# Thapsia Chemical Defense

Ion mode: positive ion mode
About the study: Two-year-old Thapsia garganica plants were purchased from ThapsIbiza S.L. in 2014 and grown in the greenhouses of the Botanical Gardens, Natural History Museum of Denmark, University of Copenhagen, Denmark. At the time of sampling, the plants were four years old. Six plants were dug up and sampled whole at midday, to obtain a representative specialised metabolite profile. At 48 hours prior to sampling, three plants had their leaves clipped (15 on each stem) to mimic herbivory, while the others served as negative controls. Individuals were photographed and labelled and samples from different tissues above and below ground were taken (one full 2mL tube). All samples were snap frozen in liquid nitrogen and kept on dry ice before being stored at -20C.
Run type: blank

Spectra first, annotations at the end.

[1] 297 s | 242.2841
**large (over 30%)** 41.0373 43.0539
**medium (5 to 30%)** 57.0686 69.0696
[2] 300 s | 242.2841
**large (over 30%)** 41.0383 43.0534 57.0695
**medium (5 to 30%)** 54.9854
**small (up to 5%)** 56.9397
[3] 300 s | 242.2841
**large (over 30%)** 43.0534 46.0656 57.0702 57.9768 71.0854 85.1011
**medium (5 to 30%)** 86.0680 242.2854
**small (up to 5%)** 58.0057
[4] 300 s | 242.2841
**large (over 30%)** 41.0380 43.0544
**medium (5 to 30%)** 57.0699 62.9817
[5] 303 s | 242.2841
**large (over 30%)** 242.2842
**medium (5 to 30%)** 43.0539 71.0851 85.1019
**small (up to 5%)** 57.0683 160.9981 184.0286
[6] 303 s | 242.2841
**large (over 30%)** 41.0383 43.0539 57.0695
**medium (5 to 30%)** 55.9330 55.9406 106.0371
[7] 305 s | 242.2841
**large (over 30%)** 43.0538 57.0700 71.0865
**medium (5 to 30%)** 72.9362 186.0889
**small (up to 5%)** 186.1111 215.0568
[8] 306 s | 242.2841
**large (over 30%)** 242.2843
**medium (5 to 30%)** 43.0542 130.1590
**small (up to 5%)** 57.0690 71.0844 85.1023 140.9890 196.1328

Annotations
1 (242.2841): The ion is C16H36N+.
Peak formulas, by exact mass: 69.0696 = C5H9+; 57.0686 = C4H9+; 43.0539 = C3H7+; 41.0373 = C3H5+
2 (242.2841): The ion is C16H36N+. Class: Organonitrogen compounds.
Peak formulas, by exact mass: 57.0695 = C4H9+; 43.0534 = C3H7+; 41.0383 = C3H5+
3 (242.2841): The ion is C16H36N+.
Peak formulas, by exact mass: 242.2854 = precursor; 85.1011 = C6H13+; 71.0854 = C5H11+; 57.0702 = C4H9+; 46.0656 = C2H8N+; 43.0534 = C3H7+
4 (242.2841): The ion is C16H36N+. Class: Organonitrogen compounds.
Peak formulas, by exact mass: 57.0699 = C4H9+; 43.0544 = C3H7+; 41.0380 = C3H5+
5 (242.2841): The ion is C16H36N+. Class: Organonitrogen compounds.
Peak formulas, by exact mass: 242.2842 = precursor; 85.1019 = C6H13+; 71.0851 = C5H11+; 43.0539 = C3H7+
6 (242.2841): The ion is C16H36N+. Class: Organonitrogen compounds.
Peak formulas, by exact mass: 57.0695 = C4H9+; 43.0539 = C3H7+; 41.0383 = C3H5+
7 (242.2841): The ion is C16H36N+. Class: Organonitrogen compounds.
Peak formulas, by exact mass: 71.0865 = C5H11+; 57.0700 = C4H9+; 43.0538 = C3H7+
8 (242.2841): The ion is C16H36N+. Class: Organonitrogen compounds.
Peak formulas, by exact mass: 242.2843 = precursor; 130.1590 = C8H20N+; 71.0844 = C5H11+; 57.0690 = C4H9+; 43.0542 = C3H7+
